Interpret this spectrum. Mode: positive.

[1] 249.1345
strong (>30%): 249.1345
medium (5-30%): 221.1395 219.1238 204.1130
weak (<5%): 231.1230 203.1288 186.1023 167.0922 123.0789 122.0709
Tentative composition C12H17N4O2+. Eluted at 1.0 min.
Peak assignments: 122.0709: C6H8N3+ | 123.0789: C6H9N3+• | 167.0922: C7H11N4O+ | 186.1023: C11H12N3+ | 203.1288: C11H15N4+ | 204.1130: C11H14N3O+ | 219.1238: C11H15N4O+ | 231.1230: C12H15N4O+ | 249.1345: precursor

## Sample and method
Source given for the study: environmental samples
MS platform: Q Exactive
Preparation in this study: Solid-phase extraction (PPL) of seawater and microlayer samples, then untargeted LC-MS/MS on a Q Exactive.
Sample: setting: seaspray mesocosm; extract: solid-phase extraction (PPL); material: sea surface microlayer
Dataset: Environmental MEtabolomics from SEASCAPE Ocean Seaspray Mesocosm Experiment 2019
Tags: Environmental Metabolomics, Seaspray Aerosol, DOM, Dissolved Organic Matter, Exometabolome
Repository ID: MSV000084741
